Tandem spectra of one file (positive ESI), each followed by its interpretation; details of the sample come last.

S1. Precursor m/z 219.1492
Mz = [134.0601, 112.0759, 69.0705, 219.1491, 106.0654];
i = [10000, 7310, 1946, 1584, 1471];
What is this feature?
Assigned ions: 134.0601 C8H8NO+, 112.0759 C6H10NO+, 69.0705 C5H9+. Likely formula C13H18N2O ([M+H]+, ion C13H19N2O+). Estimated probability 0.96. Observed at 121 s.
Candidates for C13H18N2O [M+H]+, with the chance of each: 17% N-methyl-N-phenylpiperidine-1-carboxamide, CN(C(=O)N1CCCCC1)c1ccccc1; 83% not listed

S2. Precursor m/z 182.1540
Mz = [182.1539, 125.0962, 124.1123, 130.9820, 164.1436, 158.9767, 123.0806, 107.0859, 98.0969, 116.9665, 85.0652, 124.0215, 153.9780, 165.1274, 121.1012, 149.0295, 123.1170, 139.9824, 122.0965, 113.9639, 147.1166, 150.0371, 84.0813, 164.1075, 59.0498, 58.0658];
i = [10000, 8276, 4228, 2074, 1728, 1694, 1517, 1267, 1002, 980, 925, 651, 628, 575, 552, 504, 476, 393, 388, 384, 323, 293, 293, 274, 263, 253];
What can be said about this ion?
Assigned ions: 164.1436 C11H18N+, 125.0962 C8H13O+, 124.1123 C8H14N+. The ion is C11H20NO+. Possibly formed in the source. Estimated probability 0.99. Observed at 121 s.

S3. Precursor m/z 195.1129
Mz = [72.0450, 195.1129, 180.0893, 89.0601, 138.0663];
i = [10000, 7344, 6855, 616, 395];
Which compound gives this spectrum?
The ion is C10H15N2O2+. Estimated probability 1.00. Observed at 122 s.

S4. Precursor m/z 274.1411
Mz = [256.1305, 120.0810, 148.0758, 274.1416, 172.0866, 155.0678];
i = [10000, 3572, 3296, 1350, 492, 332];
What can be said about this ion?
Main product ions: 256.1305 C12H14N7+, 172.0866 C10H10N3+, 120.0810 C8H10N+. C12H16N7O+ fits the precursor and fragments; [M+H]+ of C12H15N7O. Structure not assigned. Observed at 122 s.

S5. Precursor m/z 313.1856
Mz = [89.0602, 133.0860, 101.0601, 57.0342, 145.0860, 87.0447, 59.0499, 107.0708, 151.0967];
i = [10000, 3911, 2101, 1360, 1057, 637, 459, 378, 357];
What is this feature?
Peaks explained: 133.0860 C6H13O3+, 101.0601 C5H9O2+, 89.0602 C4H9O2+. Likely formula C13H28O8 ([M+H]+, ion C13H29O8+). Class: Glycerolipids. Estimated probability 0.99. Observed at 123 s.
Candidates for C13H28O8 [M+H]+, with the chance of each: 13% OCCOCCOCCOCC(O)COCCOCCO (in silico); 8% OCCOCCOCCOCC(CO)OCCOCCO; 4% OCCOCCOCC(COCCO)OCCOCCO; 3% pentaerythritol ethoxylate (3/4 EO/OH), OCCOCC(COCCO)(COCCO)COCCO; 72% not listed

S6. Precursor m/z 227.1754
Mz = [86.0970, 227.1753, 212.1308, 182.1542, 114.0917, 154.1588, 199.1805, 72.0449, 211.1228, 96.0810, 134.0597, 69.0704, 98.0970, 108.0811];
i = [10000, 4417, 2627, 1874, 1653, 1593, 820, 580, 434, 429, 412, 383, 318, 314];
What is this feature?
Peaks explained: 182.1542 C11H20NO+, 114.0917 C6H12NO+, 86.0970 C5H12N+. The ion is C12H23N2O2+. Class: Carboxylic acids and derivatives. Estimated probability 1.00. Observed at 123 s.

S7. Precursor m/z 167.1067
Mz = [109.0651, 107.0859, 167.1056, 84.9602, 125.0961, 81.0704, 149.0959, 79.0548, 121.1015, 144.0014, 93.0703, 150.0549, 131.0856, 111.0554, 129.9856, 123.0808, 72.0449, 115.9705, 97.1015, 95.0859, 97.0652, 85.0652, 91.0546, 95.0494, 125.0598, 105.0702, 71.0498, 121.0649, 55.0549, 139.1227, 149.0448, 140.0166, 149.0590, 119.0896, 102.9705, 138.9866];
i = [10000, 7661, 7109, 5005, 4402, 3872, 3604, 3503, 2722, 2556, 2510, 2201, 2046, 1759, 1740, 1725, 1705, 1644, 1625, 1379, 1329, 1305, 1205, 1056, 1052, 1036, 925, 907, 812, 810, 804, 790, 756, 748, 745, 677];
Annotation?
Fragment formulas: 109.0651 C7H9O+, 107.0859 C8H11+. The ion is C10H15O2+. Estimated probability 1.00. Observed at 123 s.

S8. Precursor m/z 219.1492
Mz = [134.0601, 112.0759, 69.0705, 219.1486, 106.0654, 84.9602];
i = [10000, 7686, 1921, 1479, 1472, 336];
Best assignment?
Peaks explained: 134.0601 C8H8NO+, 112.0759 C6H10NO+, 106.0654 C7H8N+, 69.0705 C5H9+. Likely formula C13H18N2O ([M+H]+, ion C13H19N2O+). Estimated probability 0.96. Observed at 127 s.
Candidates for C13H18N2O [M+H]+, with the chance of each: 17% N-methyl-N-phenylpiperidine-1-carboxamide, CN(C(=O)N1CCCCC1)c1ccccc1; 83% not listed

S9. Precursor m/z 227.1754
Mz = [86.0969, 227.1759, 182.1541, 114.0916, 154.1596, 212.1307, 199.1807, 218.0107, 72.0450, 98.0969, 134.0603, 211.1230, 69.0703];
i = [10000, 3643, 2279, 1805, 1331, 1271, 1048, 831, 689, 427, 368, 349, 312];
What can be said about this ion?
Peaks explained: 182.1541 C11H20NO+, 154.1596 C10H20N+, 114.0916 C6H12NO+, 86.0969 C5H12N+. The ion is C12H23N2O2+. Class: Carboxylic acids and derivatives. Estimated probability 1.00. Observed at 128 s.

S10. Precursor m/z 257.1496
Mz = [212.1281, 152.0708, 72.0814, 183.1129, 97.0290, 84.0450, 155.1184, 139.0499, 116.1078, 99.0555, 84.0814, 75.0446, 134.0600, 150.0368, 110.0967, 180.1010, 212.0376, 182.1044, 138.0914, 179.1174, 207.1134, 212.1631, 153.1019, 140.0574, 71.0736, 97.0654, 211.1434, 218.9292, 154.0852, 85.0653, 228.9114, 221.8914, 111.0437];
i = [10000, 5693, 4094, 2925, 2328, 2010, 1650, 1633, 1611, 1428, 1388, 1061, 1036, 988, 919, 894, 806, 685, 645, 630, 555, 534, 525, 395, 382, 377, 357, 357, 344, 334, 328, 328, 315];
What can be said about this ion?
Main product ions: 212.1281 C11H18NO3+, 152.0708 C8H10NO2+, 72.0814 C4H10N+. Likely formula C12H20N2O4 ([M+H]+, ion C12H21N2O4+). Estimated probability 0.85. Observed at 129 s.

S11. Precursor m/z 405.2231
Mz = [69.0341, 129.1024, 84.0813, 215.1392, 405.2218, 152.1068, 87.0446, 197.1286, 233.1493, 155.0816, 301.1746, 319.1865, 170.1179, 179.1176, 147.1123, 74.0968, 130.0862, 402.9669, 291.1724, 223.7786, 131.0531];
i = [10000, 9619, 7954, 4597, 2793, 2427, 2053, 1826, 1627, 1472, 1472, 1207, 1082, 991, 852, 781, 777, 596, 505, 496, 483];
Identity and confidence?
Main product ions: 129.1024 C6H13N2O+, 69.0341 C4H5O+. Likely formula C18H32N2O8 ([M+H]+, ion C18H33N2O8+). Class: Peptidomimetics. Estimated probability 0.98. Observed at 132 s.

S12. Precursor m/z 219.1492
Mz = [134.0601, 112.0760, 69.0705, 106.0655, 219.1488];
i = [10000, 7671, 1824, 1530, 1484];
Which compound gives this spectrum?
Fragment formulas: 134.0601 C8H8NO+, 112.0760 C6H10NO+, 106.0655 C7H8N+, 69.0705 C5H9+. Likely formula C13H18N2O ([M+H]+, ion C13H19N2O+). Estimated probability 0.96. Observed at 133 s.
Candidates for C13H18N2O [M+H]+, with the chance of each: 17% N-methyl-N-phenylpiperidine-1-carboxamide, CN(C(=O)N1CCCCC1)c1ccccc1; 83% not listed

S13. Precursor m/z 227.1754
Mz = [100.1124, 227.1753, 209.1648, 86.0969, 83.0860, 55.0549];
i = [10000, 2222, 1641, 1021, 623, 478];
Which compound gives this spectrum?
Peaks explained: 209.1648 C12H21N2O+, 100.1124 C6H14N+. The ion is C12H23N2O2+. Estimated probability 1.00. Observed at 134 s.

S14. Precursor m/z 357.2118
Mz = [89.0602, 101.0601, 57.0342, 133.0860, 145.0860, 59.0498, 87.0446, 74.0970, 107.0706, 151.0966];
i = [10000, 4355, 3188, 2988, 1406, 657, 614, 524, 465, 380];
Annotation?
Fragments: 101.0601 C5H9O2+, 89.0602 C4H9O2+, 57.0342 C3H5O+. Likely formula C15H32O9 ([M+H]+, ion C15H33O9+). Class: Glycerolipids. Estimated probability 0.99. Observed at 134 s.
Candidates for C15H32O9 [M+H]+, with the chance of each: 16% 1,3-bis[2-[2-(2-hydroxyethoxy)ethoxy]ethoxy]propan-2-ol, OCCOCCOCCOCC(O)COCCOCCOCCO; 84% not listed

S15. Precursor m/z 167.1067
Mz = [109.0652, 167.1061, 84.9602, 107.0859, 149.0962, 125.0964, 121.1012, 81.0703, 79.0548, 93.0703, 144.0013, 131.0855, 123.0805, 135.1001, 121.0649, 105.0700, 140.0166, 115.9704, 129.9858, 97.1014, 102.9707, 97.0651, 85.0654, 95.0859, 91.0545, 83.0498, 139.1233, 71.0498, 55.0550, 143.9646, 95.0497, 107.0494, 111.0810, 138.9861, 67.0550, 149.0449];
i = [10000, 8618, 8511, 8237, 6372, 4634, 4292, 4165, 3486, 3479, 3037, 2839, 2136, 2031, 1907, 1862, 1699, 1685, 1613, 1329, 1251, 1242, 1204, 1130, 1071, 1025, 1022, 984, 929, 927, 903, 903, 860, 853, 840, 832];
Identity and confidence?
Main product ions: 109.0652 C7H9O+, 107.0859 C8H11+. The ion is C10H15O2+. Estimated probability 1.00. Observed at 136 s.

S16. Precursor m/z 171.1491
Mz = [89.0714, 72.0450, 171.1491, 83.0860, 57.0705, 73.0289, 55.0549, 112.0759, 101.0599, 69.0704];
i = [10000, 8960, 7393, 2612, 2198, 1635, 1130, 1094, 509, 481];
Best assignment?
Assigned ions: 89.0714 C3H9N2O+, 83.0860 C6H11+, 72.0450 C3H6NO+, 57.0705 C4H9+. Likely formula C9H18N2O ([M+H]+, ion C9H19N2O+). Estimated probability 0.95. Observed at 137 s.
Candidates for C9H18N2O [M+H]+, with the chance of each: 43% 3-Cyclohexyl-1,1-dimethylurea, CN(C)C(=O)NC1CCCCC1; 57% not listed

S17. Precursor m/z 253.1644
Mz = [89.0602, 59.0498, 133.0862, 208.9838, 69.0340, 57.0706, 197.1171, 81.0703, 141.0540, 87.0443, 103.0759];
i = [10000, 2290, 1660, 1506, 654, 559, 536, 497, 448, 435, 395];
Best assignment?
Peaks explained: 133.0862 C6H13O3+, 89.0602 C4H9O2+, 59.0498 C3H7O+. Likely formula C11H24O6 ([M+H]+, ion C11H25O6+). Class: Organooxygen compounds. Estimated probability 0.99. Observed at 138 s.

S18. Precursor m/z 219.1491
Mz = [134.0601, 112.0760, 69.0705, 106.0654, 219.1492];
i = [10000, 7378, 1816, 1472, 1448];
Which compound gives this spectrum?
Peaks explained: 134.0601 C8H8NO+, 112.0760 C6H10NO+, 106.0654 C7H8N+, 69.0705 C5H9+. Likely formula C13H18N2O ([M+H]+, ion C13H19N2O+). Estimated probability 0.96. Observed at 139 s.
Candidates for C13H18N2O [M+H]+, with the chance of each: 17% N-methyl-N-phenylpiperidine-1-carboxamide, CN(C(=O)N1CCCCC1)c1ccccc1; 83% not listed

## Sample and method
MS platform: Q Exactive HF
Preparation in this study: Culture supernatant extracted by solid phase extraction (PPL); untargeted LC-MS/MS on Q Exactive HF.
This injection: material: culture supernatant; extract: solid phase extraction (PPL)
Project: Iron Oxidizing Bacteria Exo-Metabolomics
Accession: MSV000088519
